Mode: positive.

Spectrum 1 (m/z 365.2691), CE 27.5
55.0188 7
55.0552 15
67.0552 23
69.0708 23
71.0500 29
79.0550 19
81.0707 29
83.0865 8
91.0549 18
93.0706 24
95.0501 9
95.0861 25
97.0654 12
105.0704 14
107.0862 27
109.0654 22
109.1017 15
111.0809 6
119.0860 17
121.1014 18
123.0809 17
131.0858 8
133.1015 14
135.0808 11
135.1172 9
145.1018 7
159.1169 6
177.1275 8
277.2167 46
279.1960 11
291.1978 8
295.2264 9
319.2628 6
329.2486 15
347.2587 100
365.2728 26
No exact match. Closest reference: FA 18:2;O3 ([M+H-H2O]+ 311.2217), shifted by +54.0470 (+C4H6). 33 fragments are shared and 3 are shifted. Ion formula C22H37O4+. The formula is firmer than the structure. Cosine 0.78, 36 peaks.
Peak formulas, by exact mass: 365.2728: C22H37O4+ (precursor); 347.2587: C22H35O3+ (H2O lost); 329.2486: C22H33O2+ (2 H2O lost); 177.1275: C12H17O+ (C10H20O3 lost); 159.1169: C12H15+; 145.1018: C11H13+; 135.1172: C10H15+; 135.0808: C9H11O+; 133.1015: C10H13+; 131.0858: C10H11+; 123.0809: C8H11O+; 121.1014: C9H13+; 119.0860: C9H11+; 111.0809: C7H11O+; 109.1017: C8H13+; 109.0654: C7H9O+; 107.0862: C8H11+; 105.0704: C8H9+; 97.0654: C6H9O+; 95.0861: C7H11+; 95.0501: C6H7O+; 93.0706: C7H9+; 91.0549: C7H7+; 83.0865: C6H11+; 81.0707: C6H9+; 79.0550: C6H7+; 69.0708: C5H9+; 67.0552: C5H7+; 55.0552: C4H7+

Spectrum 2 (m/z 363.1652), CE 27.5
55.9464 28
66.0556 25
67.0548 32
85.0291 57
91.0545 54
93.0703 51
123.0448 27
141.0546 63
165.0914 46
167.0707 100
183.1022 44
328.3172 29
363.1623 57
Not annotated.

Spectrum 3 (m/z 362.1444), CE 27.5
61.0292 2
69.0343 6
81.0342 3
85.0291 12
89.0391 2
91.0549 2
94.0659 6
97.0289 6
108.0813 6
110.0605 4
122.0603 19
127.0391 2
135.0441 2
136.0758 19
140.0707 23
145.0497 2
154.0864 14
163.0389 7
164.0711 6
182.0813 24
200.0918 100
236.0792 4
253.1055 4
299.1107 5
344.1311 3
Ion formula C15H24NO9+; adduct and structure open.
Peak formulas, by exact mass: 200.0918: C9H14NO4+ (C6H10O5 lost); 182.0813: C9H12NO3+ (C6H12O6 lost); 164.0711: C9H10NO2+ (C6H14O7 lost); 163.0389: C9H7O3+ (C6H17NO6 lost); 154.0864: C8H12NO2+; 140.0707: C7H10NO2+; 136.0758: C8H10NO+; 122.0603: C7H8NO+; 108.0813: C7H10N+; 97.0289: C5H5O2+; 94.0659: C6H8N+; 85.0291: C4H5O2+; 69.0343: C4H5O+

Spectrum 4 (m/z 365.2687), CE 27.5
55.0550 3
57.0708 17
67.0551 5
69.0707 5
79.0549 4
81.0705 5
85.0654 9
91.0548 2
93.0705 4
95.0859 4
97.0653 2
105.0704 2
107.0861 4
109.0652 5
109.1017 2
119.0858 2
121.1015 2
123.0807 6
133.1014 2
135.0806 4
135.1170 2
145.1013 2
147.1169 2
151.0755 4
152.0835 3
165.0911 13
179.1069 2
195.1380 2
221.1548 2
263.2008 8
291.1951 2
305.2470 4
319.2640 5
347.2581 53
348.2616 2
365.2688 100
C22H37O4+; most likely C22H36O4 as [M+H]+. No structure assigned.
Peak formulas, by exact mass: 365.2688: C22H37O4+ (precursor); 347.2581: C22H35O3+ (H2O lost); 319.2640: C21H35O2+ (CH2O2 lost); 305.2470: C20H33O2+ (C2H4O2 lost); 263.2008: C17H27O2+ (C5H10O2 lost); 221.1548: C14H21O2+ (C8H16O2 lost); 165.0911: C10H13O2+; 151.0755: C9H11O2+; 135.0806: C9H11O+; 123.0807: C8H11O+; 119.0858: C9H11+; 109.1017: C8H13+; 109.0652: C7H9O+; 107.0861: C8H11+; 105.0704: C8H9+; 95.0859: C7H11+; 93.0705: C7H9+; 91.0548: C7H7+; 85.0654: C5H9O+; 81.0705: C6H9+; 79.0549: C6H7+; 69.0707: C5H9+; 67.0551: C5H7+; 57.0708: C4H9+; 55.0550: C4H7+

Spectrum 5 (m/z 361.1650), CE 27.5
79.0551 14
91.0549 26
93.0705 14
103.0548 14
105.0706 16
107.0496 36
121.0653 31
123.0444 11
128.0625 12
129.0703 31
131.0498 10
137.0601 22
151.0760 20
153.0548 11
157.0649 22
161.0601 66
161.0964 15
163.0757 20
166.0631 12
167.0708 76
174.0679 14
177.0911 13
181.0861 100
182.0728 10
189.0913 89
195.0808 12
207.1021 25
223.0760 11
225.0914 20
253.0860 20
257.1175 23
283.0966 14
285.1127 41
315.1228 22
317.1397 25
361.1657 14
Ion formula C20H25O6+; adduct and structure open.
Peak formulas, by exact mass: 361.1657: C20H25O6+ (precursor); 317.1397: C18H21O5+ (C2H4O lost); 315.1228: C18H19O5+ (C2H6O lost); 285.1127: C17H17O4+ (C3H8O2 lost); 283.0966: C17H15O4+ (C3H10O2 lost); 257.1175: C16H17O3+ (C4H8O3 lost); 225.0914: C15H13O2+ (C5H12O4 lost); 207.1021: C12H15O3+ (C8H10O3 lost); 195.0808: C14H11O+ (C6H14O5 lost); 189.0913: C12H13O2+ (C8H12O4 lost); 181.0861: C10H13O3+ (C10H12O3 lost); 177.0911: C11H13O2+ (C9H12O4 lost); 174.0679: C11H10O2+•; 167.0708: C9H11O3+ (C11H14O3 lost); 166.0631: C9H10O3+•; 163.0757: C10H11O2+ (C10H14O4 lost); 161.0964: C11H13O+; 161.0601: C10H9O2+; 157.0649: C11H9O+; 153.0548: C8H9O3+; 151.0760: C9H11O2+; 137.0601: C8H9O2+; 131.0498: C9H7O+; 129.0703: C10H9+; 128.0625: C10H8+•; 123.0444: C7H7O2+; 121.0653: C8H9O+; 107.0496: C7H7O+; 105.0706: C8H9+; 103.0548: C8H7+; 93.0705: C7H9+; 91.0549: C7H7+; 79.0551: C6H7+

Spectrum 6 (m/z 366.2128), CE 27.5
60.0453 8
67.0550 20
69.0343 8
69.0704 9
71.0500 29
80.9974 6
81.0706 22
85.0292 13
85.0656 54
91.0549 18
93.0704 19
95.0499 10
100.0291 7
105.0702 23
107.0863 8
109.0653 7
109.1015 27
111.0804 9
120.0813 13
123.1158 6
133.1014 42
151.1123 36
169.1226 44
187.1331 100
C16H32NO8+; most likely C16H28O8 as [M+NH4]+. No structure assigned.
Peak formulas, by exact mass: 187.1331: C10H19O3+ (C6H13NO5 lost); 169.1226: C10H17O2+ (C6H15NO6 lost); 151.1123: C10H15O+; 133.1014: C10H13+; 111.0804: C7H11O+; 109.1015: C8H13+; 109.0653: C7H9O+; 107.0863: C8H11+; 105.0702: C8H9+; 95.0499: C6H7O+; 93.0704: C7H9+; 91.0549: C7H7+; 85.0656: C5H9O+; 85.0292: C4H5O2+; 81.0706: C6H9+; 80.9974: C4HO2+; 71.0500: C4H7O+; 69.0704: C5H9+; 69.0343: C4H5O+; 67.0550: C5H7+

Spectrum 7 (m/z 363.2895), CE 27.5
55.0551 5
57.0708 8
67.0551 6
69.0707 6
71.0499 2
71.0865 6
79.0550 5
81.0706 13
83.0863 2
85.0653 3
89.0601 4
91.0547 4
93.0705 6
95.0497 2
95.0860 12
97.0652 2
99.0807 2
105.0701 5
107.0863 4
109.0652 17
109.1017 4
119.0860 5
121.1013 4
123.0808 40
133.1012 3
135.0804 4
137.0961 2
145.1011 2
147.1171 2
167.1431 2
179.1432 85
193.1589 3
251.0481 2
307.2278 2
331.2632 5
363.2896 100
Ion formula C23H39O3+; adduct and structure open.
Peak formulas, by exact mass: 363.2896: C23H39O3+ (precursor); 331.2632: C22H35O2+ (CH4O lost); 179.1432: C12H19O+ (C11H20O2 lost); 135.0804: C9H11O+; 123.0808: C8H11O+; 121.1013: C9H13+; 119.0860: C9H11+; 109.1017: C8H13+; 109.0652: C7H9O+; 107.0863: C8H11+; 105.0701: C8H9+; 95.0860: C7H11+; 93.0705: C7H9+; 91.0547: C7H7+; 81.0706: C6H9+; 79.0550: C6H7+; 71.0865: C5H11+; 69.0707: C5H9+; 67.0551: C5H7+; 57.0708: C4H9+; 55.0551: C4H7+

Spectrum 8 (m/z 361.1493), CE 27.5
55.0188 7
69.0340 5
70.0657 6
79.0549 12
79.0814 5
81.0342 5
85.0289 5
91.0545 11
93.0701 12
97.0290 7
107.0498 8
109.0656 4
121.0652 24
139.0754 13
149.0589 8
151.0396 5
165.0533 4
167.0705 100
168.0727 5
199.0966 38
C16H25O9+; most likely C16H24O9 as [M+H]+. No structure assigned.
Peak formulas, by exact mass: 199.0966: C10H15O4+ (C6H10O5 lost); 167.0705: C9H11O3+ (C7H14O6 lost); 151.0396: C8H7O3+; 139.0754: C8H11O2+; 121.0652: C8H9O+; 109.0656: C7H9O+; 107.0498: C7H7O+; 97.0290: C5H5O2+; 93.0701: C7H9+; 91.0545: C7H7+; 85.0289: C4H5O2+; 81.0342: C5H5O+; 79.0549: C6H7+; 69.0340: C4H5O+; 55.0188: C3H3O+
Chance of each structure for C16H24O9 [M+H]+: COC(=O)C1=COC(OC2OC(CO)C(O)C(O)C2O)C2CCCC12 (in silico) (0.13); something else (0.87)

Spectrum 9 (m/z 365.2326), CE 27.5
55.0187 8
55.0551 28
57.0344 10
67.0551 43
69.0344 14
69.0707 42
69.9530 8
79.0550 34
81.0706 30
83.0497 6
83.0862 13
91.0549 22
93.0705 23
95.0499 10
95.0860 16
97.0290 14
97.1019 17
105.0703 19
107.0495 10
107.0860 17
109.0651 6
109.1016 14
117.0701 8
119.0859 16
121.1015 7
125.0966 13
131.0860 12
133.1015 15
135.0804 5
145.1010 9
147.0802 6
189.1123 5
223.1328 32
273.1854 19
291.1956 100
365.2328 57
Ion formula C21H33O5+; adduct and structure open.
Peak formulas, by exact mass: 365.2328: C21H33O5+ (precursor); 291.1956: C18H27O3+ (C3H6O2 lost); 273.1854: C18H25O2+ (C3H8O3 lost); 223.1328: C13H19O3+ (C8H14O2 lost); 189.1123: C9H17O4+ (C12H16O lost); 147.0802: C10H11O+; 145.1010: C11H13+; 135.0804: C9H11O+; 133.1015: C10H13+; 131.0860: C10H11+; 125.0966: C8H13O+; 121.1015: C9H13+; 119.0859: C9H11+; 117.0701: C9H9+; 109.1016: C8H13+; 109.0651: C7H9O+; 107.0860: C8H11+; 107.0495: C7H7O+; 105.0703: C8H9+; 97.1019: C7H13+; 97.0290: C5H5O2+; 95.0860: C7H11+; 95.0499: C6H7O+; 93.0705: C7H9+; 91.0549: C7H7+; 83.0862: C6H11+; 83.0497: C5H7O+; 81.0706: C6H9+; 79.0550: C6H7+; 69.0707: C5H9+; 69.0344: C4H5O+; 67.0551: C5H7+; 57.0344: C3H5O+; 55.0551: C4H7+; 55.0187: C3H3O+

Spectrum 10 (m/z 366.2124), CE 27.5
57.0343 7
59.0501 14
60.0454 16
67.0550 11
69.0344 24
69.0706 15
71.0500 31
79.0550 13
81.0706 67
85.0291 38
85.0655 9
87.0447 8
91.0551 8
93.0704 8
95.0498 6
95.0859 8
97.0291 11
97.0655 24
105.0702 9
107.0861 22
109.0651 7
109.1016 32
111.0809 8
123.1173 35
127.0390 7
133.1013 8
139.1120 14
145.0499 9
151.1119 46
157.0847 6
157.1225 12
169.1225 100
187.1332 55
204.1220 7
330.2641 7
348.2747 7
Ion formula C16H32NO8+; adduct and structure open.
Peak formulas, by exact mass: 187.1332: C10H19O3+ (C6H13NO5 lost); 169.1225: C10H17O2+ (C6H15NO6 lost); 157.1225: C9H17O2+; 151.1119: C10H15O+; 145.0499: C6H9O4+; 139.1120: C9H15O+; 133.1013: C10H13+; 127.0390: C6H7O3+; 123.1173: C9H15+; 111.0809: C7H11O+; 109.1016: C8H13+; 109.0651: C7H9O+; 107.0861: C8H11+; 105.0702: C8H9+; 97.0655: C6H9O+; 97.0291: C5H5O2+; 95.0859: C7H11+; 95.0498: C6H7O+; 93.0704: C7H9+; 91.0551: C7H7+; 87.0447: C4H7O2+; 85.0655: C5H9O+; 85.0291: C4H5O2+; 81.0706: C6H9+; 79.0550: C6H7+; 71.0500: C4H7O+; 69.0706: C5H9+; 69.0344: C4H5O+; 67.0550: C5H7+; 59.0501: C3H7O+; 57.0343: C3H5O+

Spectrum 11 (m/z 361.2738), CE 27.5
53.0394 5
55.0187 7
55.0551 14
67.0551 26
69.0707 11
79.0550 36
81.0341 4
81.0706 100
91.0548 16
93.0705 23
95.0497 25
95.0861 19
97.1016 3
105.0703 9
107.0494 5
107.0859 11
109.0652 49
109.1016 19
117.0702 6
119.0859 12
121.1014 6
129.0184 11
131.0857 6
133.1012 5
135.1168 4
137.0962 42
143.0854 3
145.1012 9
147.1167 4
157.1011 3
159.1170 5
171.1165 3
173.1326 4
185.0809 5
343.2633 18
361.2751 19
Ion formula C23H37O3+; adduct and structure open.
Peak formulas, by exact mass: 361.2751: C23H37O3+ (precursor); 343.2633: C23H35O2+ (H2O lost); 173.1326: C13H17+ (C10H20O3 lost); 159.1170: C12H15+; 147.1167: C11H15+; 145.1012: C11H13+; 137.0962: C9H13O+; 135.1168: C10H15+; 133.1012: C10H13+; 131.0857: C10H11+; 121.1014: C9H13+; 119.0859: C9H11+; 117.0702: C9H9+; 109.1016: C8H13+; 109.0652: C7H9O+; 107.0859: C8H11+; 107.0494: C7H7O+; 105.0703: C8H9+; 95.0861: C7H11+; 95.0497: C6H7O+; 93.0705: C7H9+; 91.0548: C7H7+; 81.0706: C6H9+; 79.0550: C6H7+; 69.0707: C5H9+; 67.0551: C5H7+; 55.0551: C4H7+; 55.0187: C3H3O+; 53.0394: C4H5+

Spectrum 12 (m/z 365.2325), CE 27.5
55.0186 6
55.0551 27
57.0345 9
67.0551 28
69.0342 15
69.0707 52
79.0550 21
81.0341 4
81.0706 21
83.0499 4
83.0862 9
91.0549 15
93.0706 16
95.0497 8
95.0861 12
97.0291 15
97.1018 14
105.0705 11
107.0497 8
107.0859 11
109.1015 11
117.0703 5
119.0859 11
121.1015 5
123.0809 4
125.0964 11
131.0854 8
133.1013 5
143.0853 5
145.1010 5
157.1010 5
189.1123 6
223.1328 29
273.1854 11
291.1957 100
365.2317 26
Ion formula C21H33O5+; adduct and structure open.
Peak formulas, by exact mass: 365.2317: C21H33O5+ (precursor); 291.1957: C18H27O3+ (C3H6O2 lost); 273.1854: C18H25O2+ (C3H8O3 lost); 223.1328: C13H19O3+ (C8H14O2 lost); 189.1123: C9H17O4+ (C12H16O lost); 157.1010: C12H13+; 145.1010: C11H13+; 143.0853: C11H11+; 133.1013: C10H13+; 131.0854: C10H11+; 125.0964: C8H13O+; 123.0809: C8H11O+; 121.1015: C9H13+; 119.0859: C9H11+; 117.0703: C9H9+; 109.1015: C8H13+; 107.0859: C8H11+; 107.0497: C7H7O+; 105.0705: C8H9+; 97.1018: C7H13+; 97.0291: C5H5O2+; 95.0861: C7H11+; 95.0497: C6H7O+; 93.0706: C7H9+; 91.0549: C7H7+; 83.0862: C6H11+; 83.0499: C5H7O+; 81.0706: C6H9+; 79.0550: C6H7+; 69.0707: C5H9+; 69.0342: C4H5O+; 67.0551: C5H7+; 57.0345: C3H5O+; 55.0551: C4H7+; 55.0186: C3H3O+

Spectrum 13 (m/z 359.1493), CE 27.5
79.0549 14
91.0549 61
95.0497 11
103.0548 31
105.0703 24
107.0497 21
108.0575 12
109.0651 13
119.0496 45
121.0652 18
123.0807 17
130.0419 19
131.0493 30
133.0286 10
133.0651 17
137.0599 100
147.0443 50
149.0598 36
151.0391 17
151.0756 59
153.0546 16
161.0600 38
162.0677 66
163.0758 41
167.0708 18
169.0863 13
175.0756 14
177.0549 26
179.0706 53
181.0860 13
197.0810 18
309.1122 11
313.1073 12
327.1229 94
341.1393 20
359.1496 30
Ion formula C20H23O6+; adduct and structure open.
Peak formulas, by exact mass: 359.1496: C20H23O6+ (precursor); 341.1393: C20H21O5+ (H2O lost); 327.1229: C19H19O5+ (CH4O lost); 313.1073: C18H17O5+ (C2H6O lost); 309.1122: C19H17O4+ (CH6O2 lost); 197.0810: C10H13O4+ (C10H10O2 lost); 181.0860: C10H13O3+ (C10H10O3 lost); 179.0706: C10H11O3+ (C10H12O3 lost); 177.0549: C10H9O3+ (C10H14O3 lost); 175.0756: C11H11O2+ (C9H12O4 lost); 169.0863: C9H13O3+ (C11H10O3 lost); 167.0708: C9H11O3+ (C11H12O3 lost); 163.0758: C10H11O2+ (C10H12O4 lost); 162.0677: C10H10O2+•; 161.0600: C10H9O2+ (C10H14O4 lost); 153.0546: C8H9O3+; 151.0756: C9H11O2+; 151.0391: C8H7O3+; 149.0598: C9H9O2+; 147.0443: C9H7O2+; 137.0599: C8H9O2+; 133.0651: C9H9O+; 133.0286: C8H5O2+; 131.0493: C9H7O+; 130.0419: C9H6O+•; 123.0807: C8H11O+; 121.0652: C8H9O+; 119.0496: C8H7O+; 109.0651: C7H9O+; 108.0575: C7H8O+•; 107.0497: C7H7O+; 105.0703: C8H9+; 103.0548: C8H7+; 95.0497: C6H7O+; 91.0549: C7H7+; 79.0549: C6H7+

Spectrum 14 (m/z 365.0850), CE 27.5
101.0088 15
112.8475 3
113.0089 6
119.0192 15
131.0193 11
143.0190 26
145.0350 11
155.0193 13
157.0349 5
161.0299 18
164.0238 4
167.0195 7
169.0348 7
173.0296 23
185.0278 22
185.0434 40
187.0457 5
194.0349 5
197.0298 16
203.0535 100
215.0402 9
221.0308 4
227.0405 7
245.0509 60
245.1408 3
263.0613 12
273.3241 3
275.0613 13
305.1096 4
Unknown.

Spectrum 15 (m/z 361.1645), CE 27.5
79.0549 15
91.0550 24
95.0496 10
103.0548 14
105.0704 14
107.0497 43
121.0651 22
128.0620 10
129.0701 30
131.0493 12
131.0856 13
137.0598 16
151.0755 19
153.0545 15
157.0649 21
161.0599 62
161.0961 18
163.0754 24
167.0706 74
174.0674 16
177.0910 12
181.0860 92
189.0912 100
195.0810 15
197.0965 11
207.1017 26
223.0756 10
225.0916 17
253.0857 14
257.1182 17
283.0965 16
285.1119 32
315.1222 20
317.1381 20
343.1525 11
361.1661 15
Ion formula C20H25O6+; adduct and structure open.
Peak formulas, by exact mass: 361.1661: C20H25O6+ (precursor); 317.1381: C18H21O5+ (C2H4O lost); 315.1222: C18H19O5+ (C2H6O lost); 285.1119: C17H17O4+ (C3H8O2 lost); 283.0965: C17H15O4+ (C3H10O2 lost); 257.1182: C16H17O3+ (C4H8O3 lost); 225.0916: C15H13O2+ (C5H12O4 lost); 207.1017: C12H15O3+ (C8H10O3 lost); 197.0965: C14H13O+ (C6H12O5 lost); 195.0810: C14H11O+ (C6H14O5 lost); 189.0912: C12H13O2+ (C8H12O4 lost); 181.0860: C10H13O3+ (C10H12O3 lost); 177.0910: C11H13O2+ (C9H12O4 lost); 174.0674: C11H10O2+•; 167.0706: C9H11O3+ (C11H14O3 lost); 163.0754: C10H11O2+ (C10H14O4 lost); 161.0961: C11H13O+; 161.0599: C10H9O2+; 157.0649: C11H9O+; 153.0545: C8H9O3+; 151.0755: C9H11O2+; 137.0598: C8H9O2+; 131.0856: C10H11+; 131.0493: C9H7O+; 129.0701: C10H9+; 128.0620: C10H8+•; 121.0651: C8H9O+; 107.0497: C7H7O+; 105.0704: C8H9+; 103.0548: C8H7+; 95.0496: C6H7O+; 91.0550: C7H7+; 79.0549: C6H7+

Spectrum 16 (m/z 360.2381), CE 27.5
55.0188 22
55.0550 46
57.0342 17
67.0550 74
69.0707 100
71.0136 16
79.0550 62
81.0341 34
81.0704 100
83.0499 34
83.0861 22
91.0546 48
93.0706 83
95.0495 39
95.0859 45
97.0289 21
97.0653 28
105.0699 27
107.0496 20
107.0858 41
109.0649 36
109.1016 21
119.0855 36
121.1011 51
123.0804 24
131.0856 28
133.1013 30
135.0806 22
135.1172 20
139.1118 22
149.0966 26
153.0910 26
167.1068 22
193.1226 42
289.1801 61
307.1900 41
C18H34NO6+; most likely C18H30O6 as [M+NH4]+. No structure assigned.
Peak formulas, by exact mass: 307.1900: C18H27O4+ (2 H2O + NH3 lost); 289.1801: C18H25O3+ (H9NO3 lost); 193.1226: C12H17O2+ (C6H17NO4 lost); 167.1068: C10H15O2+ (C8H19NO4 lost); 153.0910: C9H13O2+; 149.0966: C10H13O+; 139.1118: C9H15O+; 135.1172: C10H15+; 135.0806: C9H11O+; 133.1013: C10H13+; 131.0856: C10H11+; 123.0804: C8H11O+; 121.1011: C9H13+; 119.0855: C9H11+; 109.1016: C8H13+; 109.0649: C7H9O+; 107.0858: C8H11+; 107.0496: C7H7O+; 105.0699: C8H9+; 97.0653: C6H9O+; 97.0289: C5H5O2+; 95.0859: C7H11+; 95.0495: C6H7O+; 93.0706: C7H9+; 91.0546: C7H7+; 83.0861: C6H11+; 83.0499: C5H7O+; 81.0704: C6H9+; 81.0341: C5H5O+; 79.0550: C6H7+; 71.0136: C3H3O2+; 69.0707: C5H9+; 67.0550: C5H7+; 57.0342: C3H5O+; 55.0550: C4H7+; 55.0188: C3H3O+

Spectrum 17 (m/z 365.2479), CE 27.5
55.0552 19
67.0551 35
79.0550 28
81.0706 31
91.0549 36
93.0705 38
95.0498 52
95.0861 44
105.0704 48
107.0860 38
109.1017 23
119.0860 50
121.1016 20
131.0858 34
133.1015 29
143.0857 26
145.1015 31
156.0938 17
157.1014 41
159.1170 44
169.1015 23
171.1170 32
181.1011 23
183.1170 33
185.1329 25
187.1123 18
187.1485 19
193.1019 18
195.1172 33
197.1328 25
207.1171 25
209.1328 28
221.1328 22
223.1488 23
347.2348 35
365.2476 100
Ion formula C25H33O2+; adduct and structure open.
Peak formulas, by exact mass: 365.2476: C25H33O2+ (precursor); 223.1488: C17H19+ (C8H14O2 lost); 221.1328: C17H17+ (C8H16O2 lost); 209.1328: C16H17+ (C9H16O2 lost); 207.1171: C16H15+ (C9H18O2 lost); 197.1328: C15H17+ (C10H16O2 lost); 195.1172: C15H15+ (C10H18O2 lost); 193.1019: C15H13+ (C10H20O2 lost); 187.1485: C14H19+ (C11H14O2 lost); 187.1123: C13H15O+ (C12H18O lost); 185.1329: C14H17+ (C11H16O2 lost); 183.1170: C14H15+ (C11H18O2 lost); 181.1011: C14H13+ (C11H20O2 lost); 171.1170: C13H15+ (C12H18O2 lost); 169.1015: C13H13+ (C12H20O2 lost); 159.1170: C12H15+; 157.1014: C12H13+; 156.0938: C12H12+•; 145.1015: C11H13+; 143.0857: C11H11+; 133.1015: C10H13+; 131.0858: C10H11+; 121.1016: C9H13+; 119.0860: C9H11+; 109.1017: C8H13+; 107.0860: C8H11+; 105.0704: C8H9+; 95.0861: C7H11+; 95.0498: C6H7O+; 93.0705: C7H9+; 91.0549: C7H7+; 81.0706: C6H9+; 79.0550: C6H7+; 67.0551: C5H7+; 55.0552: C4H7+

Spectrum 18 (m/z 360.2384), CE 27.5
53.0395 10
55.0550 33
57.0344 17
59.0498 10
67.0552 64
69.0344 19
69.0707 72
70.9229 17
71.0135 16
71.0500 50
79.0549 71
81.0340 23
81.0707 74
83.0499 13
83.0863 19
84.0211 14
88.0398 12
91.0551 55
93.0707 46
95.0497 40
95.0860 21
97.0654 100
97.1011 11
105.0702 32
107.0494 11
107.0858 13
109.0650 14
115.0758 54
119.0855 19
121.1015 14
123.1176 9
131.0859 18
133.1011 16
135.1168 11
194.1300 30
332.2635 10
C18H34NO6+; most likely C18H30O6 as [M+NH4]+. No structure assigned.
Peak formulas, by exact mass: 194.1300: C12H18O2+•; 135.1168: C10H15+; 133.1011: C10H13+; 131.0859: C10H11+; 123.1176: C9H15+; 121.1015: C9H13+; 119.0855: C9H11+; 115.0758: C6H11O2+; 109.0650: C7H9O+; 107.0858: C8H11+; 107.0494: C7H7O+; 105.0702: C8H9+; 97.1011: C7H13+; 97.0654: C6H9O+; 95.0860: C7H11+; 95.0497: C6H7O+; 93.0707: C7H9+; 91.0551: C7H7+; 83.0863: C6H11+; 83.0499: C5H7O+; 81.0707: C6H9+; 81.0340: C5H5O+; 79.0549: C6H7+; 71.0500: C4H7O+; 71.0135: C3H3O2+; 69.0707: C5H9+; 69.0344: C4H5O+; 67.0552: C5H7+; 59.0498: C3H7O+; 57.0344: C3H5O+; 55.0550: C4H7+; 53.0395: C4H5+

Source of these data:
Organism listed for the study: Nyssa sinensis
Acquired on: Q Exactive
Project: Reference metabolome of Nyssa sinensis, several tissues, redundant spectra removed
